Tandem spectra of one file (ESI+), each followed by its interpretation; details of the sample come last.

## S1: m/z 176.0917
70.0659 (rel. int. 28) (C4H8N+)
71.0499 (rel. int. 21) (C4H7O+)
73.0290 (rel. int. 3)
74.0242 (rel. int. 3)
74.0607 (rel. int. 76) (C3H8NO+)
84.0449 (rel. int. 5) (C4H6NO+ loss of C3H8O3)
86.0607 (rel. int. 100) (C4H8NO+ loss of C3H6O3)
87.0447 (rel. int. 7) (C4H7O2+ loss of C3H7NO2)
88.0399 (rel. int. 24) (C3H6NO2+ loss of C4H8O2)
88.0763 (rel. int. 22) (C4H10NO+ loss of C3H4O3)
98.0607 (rel. int. 27) (C5H8NO+ loss of C2H6O3)
102.0554 (rel. int. 92) (C4H8NO2+ loss of C3H6O2)
104.0710 (rel. int. 5) (C4H10NO2+ loss of C3H4O2)
112.0760 (rel. int. 4)
116.0709 (rel. int. 48) (C5H10NO2+ loss of C2H4O2)
117.0560 (rel. int. 4)
118.0657 (rel. int. 4)
126.0554 (rel. int. 6) (C6H8NO2+ loss of CH6O2)
130.0653 (rel. int. 86)
130.0863 (rel. int. 35) (C6H12NO2+ loss of CH2O2)
134.0813 (rel. int. 56) (C5H12NO3+ loss of C2H2O)
134.8528 (rel. int. 13)
140.0704 (rel. int. 14) (C7H10NO2+ loss of 2 H2O)
144.0439 (rel. int. 3)
144.0656 (rel. int. 11) (C6H10NO3+ loss of CH4O)
148.0757 (rel. int. 5)
158.0606 (rel. int. 7)
158.0813 (rel. int. 48) (C7H12NO3+ loss of H2O)
170.9502 (rel. int. 3)
ID: Ion C7H14NO4+, likely [M+H]+ of C7H13NO4; structure open. Confidence 0.96. Observed at 2.8 min.

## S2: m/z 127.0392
71.0499 (rel. int. 2)
81.0341 (rel. int. 46) (C5H5O+ loss of CH2O2)
85.0514 (rel. int. 84)
99.0445 (rel. int. 3)
109.0287 (rel. int. 100) (C6H5O2+ loss of H2O)
110.0464 (rel. int. 3)
127.0393 (rel. int. 40) (C6H7O3+ (precursor))
ID: The ion is C6H7O3+. Confidence 1.00. Observed at 2.8 min.

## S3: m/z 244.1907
72.0450 (rel. int. 1)
81.0704 (rel. int. 3) (C6H9+)
83.0861 (rel. int. 2)
84.0816 (rel. int. 3)
85.0654 (rel. int. 9) (C5H9O+)
87.0447 (rel. int. 53) (C4H7O2+)
102.0918 (rel. int. 2)
104.0710 (rel. int. 23) (C4H10NO2+)
114.0553 (rel. int. 2)
123.1171 (rel. int. 5) (C9H15+)
125.0240 (rel. int. 1)
144.1020 (rel. int. 73) (C7H14NO2+)
170.1182 (rel. int. 1)
184.1683 (rel. int. 1)
188.1284 (rel. int. 3) (C9H18NO3+ loss of C4H8)
198.0912 (rel. int. 1)
244.1908 (rel. int. 100) (C13H26NO3+ (precursor))
ID: Ion C13H26NO3+, likely [M+H]+ of C13H25NO3; structure open. Class: Piperidines. Confidence 0.99. Observed at 2.8 min.
Possible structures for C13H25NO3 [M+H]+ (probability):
CC(=O)OCCN1C(C)(C)CC(O)CC1(C)C (in silico), p=0.13
CC1(C)CC(O)CC(C)(C)N1CCCC(=O)O, p=0.06
none of these, p=0.81

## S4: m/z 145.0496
71.0134 (rel. int. 4) (C3H3O2+ loss of C3H6O2)
71.0499 (rel. int. 29) (C4H7O+ loss of C2H2O3)
73.0290 (rel. int. 2)
74.0608 (rel. int. 5)
75.0641 (rel. int. 1)
81.0342 (rel. int. 15) (C5H5O+ loss of CH2O2 + H2O)
83.0134 (rel. int. 16) (C4H3O2+ loss of C2H6O2)
83.0497 (rel. int. 2)
84.0451 (rel. int. 2)
84.9925 (rel. int. 1)
85.0290 (rel. int. 16) (C4H5O2+ loss of C2H4O2)
85.0485 (rel. int. 3)
86.0607 (rel. int. 19)
87.0083 (rel. int. 2)
97.0289 (rel. int. 11) (C5H5O2+ loss of CH4O2)
99.0446 (rel. int. 100) (C5H7O2+ loss of CH2O2)
100.0762 (rel. int. 2)
101.0235 (rel. int. 5) (C4H5O3+ loss of C2H4O)
102.0555 (rel. int. 3)
103.0585 (rel. int. 5)
109.0286 (rel. int. 4)
115.0396 (rel. int. 3)
115.0542 (rel. int. 1)
117.0706 (rel. int. 2)
121.9666 (rel. int. 2)
122.0196 (rel. int. 3)
127.0393 (rel. int. 26) (C6H7O3+ loss of H2O)
128.0712 (rel. int. 2)
145.0501 (rel. int. 38) (C6H9O4+ (precursor))
ID: The ion is C6H9O4+. Confidence 1.00. Observed at 2.8 min.

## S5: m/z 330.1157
80.9871 (rel. int. 4)
83.0109 (rel. int. 10) (C2H4NaO2+)
113.0212 (rel. int. 15) (C3H6NaO3+)
127.0724 (rel. int. 23) (C5H12NaO2+)
138.0555 (rel. int. 8) (C7H8NO2+)
139.0730 (rel. int. 5) (C6H12NaO2+)
174.8953 (rel. int. 5)
192.1192 (rel. int. 5)
208.0585 (rel. int. 52) (C8H11NNaO4+)
212.0368 (rel. int. 4)
226.0671 (rel. int. 7)
258.0948 (rel. int. 13) (C9H17NNaO6+ loss of C3H4O2)
284.8699 (rel. int. 5)
298.0901 (rel. int. 47) (C11H17NNaO7+ loss of CH4O)
327.6764 (rel. int. 5)
330.1160 (rel. int. 100) (C12H21NNaO8+ (precursor))
ID: Ion C12H21NNaO8+, likely [M+Na]+ of C12H21NO8; structure open. Confidence 0.96. Observed at 2.7 min.
Possible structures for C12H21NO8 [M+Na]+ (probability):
COC1OC(CO)C(O)C(OC(C)C(=O)O)C1NC(C)=O, p=0.49
none of these, p=0.51

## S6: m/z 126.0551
70.0657 (rel. int. 7) (C4H8N+ loss of C2O2)
72.0452 (rel. int. 8) (C3H6NO+ loss of C3H2O)
73.0291 (rel. int. 3)
80.0501 (rel. int. 14) (C5H6N+ loss of CH2O2)
81.0341 (rel. int. 4) (C5H5O+ loss of CH3NO)
81.0703 (rel. int. 2)
82.0658 (rel. int. 2)
84.0450 (rel. int. 100) (C4H6NO+ loss of C2H2O)
84.0814 (rel. int. 4)
84.9603 (rel. int. 44)
85.0291 (rel. int. 3)
85.0528 (rel. int. 1)
96.0449 (rel. int. 5) (C5H6NO+ loss of CH2O)
97.0288 (rel. int. 2)
98.0243 (rel. int. 1)
98.0323 (rel. int. 6)
98.0606 (rel. int. 13) (C5H8NO+ loss of CO)
98.0969 (rel. int. 2)
102.9707 (rel. int. 15)
108.0448 (rel. int. 21) (C6H6NO+ loss of H2O)
109.0288 (rel. int. 3)
109.0401 (rel. int. 2)
109.0654 (rel. int. 2)
120.9810 (rel. int. 11)
126.0552 (rel. int. 62) (C6H8NO2+ (precursor))
ID: The ion is C6H8NO2+. Confidence 0.95. Observed at 2.7 min.

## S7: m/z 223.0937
85.0513 (rel. int. 2)
85.0651 (rel. int. 2)
93.0703 (rel. int. 1)
95.0608 (rel. int. 3) (C5H7N2+)
95.0859 (rel. int. 2)
96.0641 (rel. int. 2)
97.0651 (rel. int. 6)
99.0445 (rel. int. 1)
107.0858 (rel. int. 1)
110.0716 (rel. int. 3) (C5H8N3+)
122.0542 (rel. int. 4)
123.0580 (rel. int. 3)
124.1200 (rel. int. 1)
127.0727 (rel. int. 17)
135.0666 (rel. int. 28) (C6H7N4+ loss of C2H4N2O2)
135.1163 (rel. int. 1)
137.0462 (rel. int. 7) (C5H5N4O+ loss of C3H6N2O)
139.0727 (rel. int. 13)
149.0964 (rel. int. 2)
152.0681 (rel. int. 2)
160.0615 (rel. int. 2) (C7H6N5+ loss of CH5NO2)
163.0726 (rel. int. 3) (C6H7N6+ loss of C2H4O2)
177.0883 (rel. int. 21) (C7H9N6+ loss of CH2O2)
179.0679 (rel. int. 7) (C6H7N6O+ loss of C2H4O)
179.1039 (rel. int. 4) (C7H11N6+ loss of CO2)
181.0720 (rel. int. 11) (C7H9N4O2+ loss of CH2N2)
191.0672 (rel. int. 3) (C7H7N6O+ loss of CH4O)
205.0828 (rel. int. 14) (C8H9N6O+ loss of H2O)
205.1008 (rel. int. 7)
209.0782 (rel. int. 2) (C7H9N6O2+ loss of CH2)
223.0935 (rel. int. 100) (C8H11N6O2+ (precursor))
ID: Ion C8H11N6O2+, likely [M+H]+ of C8H10N6O2; structure open. Confidence 0.94. Observed at 2.8 min.
Possible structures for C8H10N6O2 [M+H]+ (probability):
C#CCC(Nc1nc(N)nc(N)n1)C(=O)O (in silico), p=0.17
none of these, p=0.83

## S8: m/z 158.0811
70.0659 (rel. int. 4) (C4H8N+ loss of C3H4O3)
71.0500 (rel. int. 4) (C4H7O+ loss of C3H5NO2)
73.0291 (rel. int. 6) (C3H5O2+ loss of C4H7NO)
84.0452 (rel. int. 6) (C4H6NO+ loss of C3H6O2)
84.0813 (rel. int. 2)
85.0290 (rel. int. 2)
86.0607 (rel. int. 61) (C4H8NO+ loss of C3H4O2)
87.0450 (rel. int. 2)
88.0399 (rel. int. 48) (C3H6NO2+ loss of C4H6O)
88.0765 (rel. int. 4) (C4H10NO+ loss of C3H2O2)
96.0453 (rel. int. 3)
97.0655 (rel. int. 3) (C6H9O+ loss of CH3NO2)
98.0606 (rel. int. 78) (C5H8NO+ loss of C2H4O2)
98.0971 (rel. int. 4)
99.0446 (rel. int. 4) (C5H7O2+ loss of C2H5NO)
100.0763 (rel. int. 3)
102.0556 (rel. int. 6) (C4H8NO2+ loss of C3H4O)
102.0927 (rel. int. 2)
105.0703 (rel. int. 2)
112.0399 (rel. int. 3)
112.0761 (rel. int. 14) (C6H10NO+ loss of CH2O2)
112.1126 (rel. int. 3)
113.0602 (rel. int. 3)
116.0709 (rel. int. 80) (C5H10NO2+ loss of C2H2O)
116.9664 (rel. int. 3)
122.0967 (rel. int. 4)
126.0556 (rel. int. 5) (C6H8NO2+ loss of CH4O)
130.0656 (rel. int. 2)
130.0867 (rel. int. 7) (C6H12NO2+ loss of CO)
140.0707 (rel. int. 30) (C7H10NO2+ loss of H2O)
141.0463 (rel. int. 2)
141.0559 (rel. int. 2)
158.0818 (rel. int. 100) (C7H12NO3+ (precursor))
ID: The ion is C7H12NO3+. Confidence 0.99. Observed at 2.7 min.

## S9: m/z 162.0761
70.0657 (rel. int. 16) (C4H8N+ loss of C2H4O4)
72.0451 (rel. int. 5) (C3H6NO+ loss of C3H6O3)
72.0815 (rel. int. 6) (C4H10N+ loss of C2H2O4)
73.0290 (rel. int. 4) (C3H5O2+ loss of C3H7NO2)
74.0608 (rel. int. 43) (C3H8NO+ loss of C3H4O3)
74.9646 (rel. int. 3)
75.0447 (rel. int. 9) (C3H7O2+ loss of C3H5NO2)
80.0503 (rel. int. 5) (C5H6N+ loss of CH6O4)
82.0658 (rel. int. 71) (C5H8N+ loss of CH4O4)
84.0450 (rel. int. 11) (C4H6NO+ loss of C2H6O3)
86.0607 (rel. int. 100) (C4H8NO+ loss of C2H4O3)
87.0447 (rel. int. 62) (C4H7O2+ loss of C2H5NO2)
88.0399 (rel. int. 82) (C3H6NO2+ loss of C3H6O2)
90.0553 (rel. int. 6) (C3H8NO2+ loss of C3H4O2)
90.0918 (rel. int. 7) (C4H12NO+ loss of C2O3)
98.0604 (rel. int. 26) (C5H8NO+ loss of CH2O2 + H2O)
100.0402 (rel. int. 5) (C4H6NO2+ loss of C2H6O2)
102.0555 (rel. int. 34) (C4H8NO2+ loss of C2H4O2)
102.9033 (rel. int. 12)
106.0658 (rel. int. 4)
106.0733 (rel. int. 3)
114.0550 (rel. int. 9) (C5H8NO2+ loss of CH4O2)
116.0710 (rel. int. 94) (C5H10NO2+ loss of CH2O2)
117.0699 (rel. int. 6)
118.0654 (rel. int. 23)
120.0659 (rel. int. 13) (C4H10NO3+ loss of C2H2O)
120.0807 (rel. int. 6)
120.8786 (rel. int. 25)
126.0551 (rel. int. 19) (C6H8NO2+ loss of 2 H2O)
132.0654 (rel. int. 8) (C5H10NO3+ loss of CH2O)
134.0600 (rel. int. 6)
144.0450 (rel. int. 7)
144.0657 (rel. int. 53) (C6H10NO3+ loss of H2O)
144.0810 (rel. int. 11)
144.1018 (rel. int. 13)
162.0772 (rel. int. 56) (C6H12NO4+ (precursor))
ID: The ion is C6H12NO4+. Class: Carboxylic acids and derivatives. Confidence 1.00. Observed at 2.7 min.

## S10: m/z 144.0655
70.0295 (rel. int. 17) (C3H4NO+ loss of C3H6O2)
70.0659 (rel. int. 20) (C4H8N+ loss of C2H2O3)
71.0134 (rel. int. 1)
71.0498 (rel. int. 1)
72.0452 (rel. int. 5) (C3H6NO+ loss of C3H4O2)
73.0292 (rel. int. 1)
74.0244 (rel. int. 3)
74.0608 (rel. int. 18) (C3H8NO+ loss of C3H2O2)
80.0501 (rel. int. 4) (C5H6N+ loss of CH2O2 + H2O)
81.0341 (rel. int. 1)
82.0294 (rel. int. 33) (C4H4NO+ loss of C2H6O2)
82.0658 (rel. int. 6) (C5H8N+ loss of CH2O3)
84.0450 (rel. int. 28) (C4H6NO+ loss of C2H4O2)
84.9603 (rel. int. 6)
85.0291 (rel. int. 2)
87.0446 (rel. int. 3)
88.0399 (rel. int. 6) (C3H6NO2+ loss of C3H4O)
96.0449 (rel. int. 32) (C5H6NO+ loss of CH4O2)
98.0605 (rel. int. 30) (C5H8NO+ loss of CH2O2)
98.0969 (rel. int. 1)
99.0445 (rel. int. 1)
100.0398 (rel. int. 10) (C4H6NO2+ loss of C2H4O)
100.0762 (rel. int. 3)
102.0554 (rel. int. 100) (C4H8NO2+ loss of C2H2O)
102.9708 (rel. int. 2)
108.0447 (rel. int. 8) (C6H6NO+ loss of 2 H2O)
113.0297 (rel. int. 6)
114.0554 (rel. int. 1)
116.0709 (rel. int. 4) (C5H10NO2+ loss of CO)
120.9811 (rel. int. 1)
126.0375 (rel. int. 6)
126.0552 (rel. int. 17) (C6H8NO2+ loss of H2O)
144.0657 (rel. int. 76) (C6H10NO3+ (precursor))
ID: The ion is C6H10NO3+. Possibly formed in the source. Confidence 0.99. Observed at 2.8 min.

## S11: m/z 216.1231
76.0763 (rel. int. 40) (C3H10NO+)
81.0704 (rel. int. 3)
83.0861 (rel. int. 1)
84.0814 (rel. int. 8) (C5H10N+)
85.0653 (rel. int. 8) (C5H9O+)
102.0916 (rel. int. 1)
116.1073 (rel. int. 100) (C6H14NO+)
123.1170 (rel. int. 5) (C9H15+ loss of CH3NO4)
160.1333 (rel. int. 2)
ID: The ion is C10H18NO4+. Confidence 0.99. Observed at 2.7 min.

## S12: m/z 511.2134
76.0759 (rel. int. 1)
80.0501 (rel. int. 2)
81.0344 (rel. int. 2)
84.0408 (rel. int. 1)
84.0450 (rel. int. 9) (C4H6NO+)
96.0451 (rel. int. 7) (C5H6NO+)
98.0606 (rel. int. 4)
109.0285 (rel. int. 2)
126.0553 (rel. int. 26) (C6H8NO2+)
138.0551 (rel. int. 100) (C7H8NO2+)
144.0656 (rel. int. 12) (C6H10NO3+)
168.0657 (rel. int. 25) (C8H10NO3+)
186.0764 (rel. int. 19) (C8H12NO4+)
204.0868 (rel. int. 33) (C8H14NO5+)
222.0988 (rel. int. 3)
276.1079 (rel. int. 4)
360.2835 (rel. int. 1)
375.9819 (rel. int. 1)
461.2372 (rel. int. 1)
ID: The ion is C20H35N2O13+. Confidence 1.00. Observed at 2.6 min.

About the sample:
Organism listed for the study: Streptomyces
Instrument: Q Exactive
Extract: methanol
Project: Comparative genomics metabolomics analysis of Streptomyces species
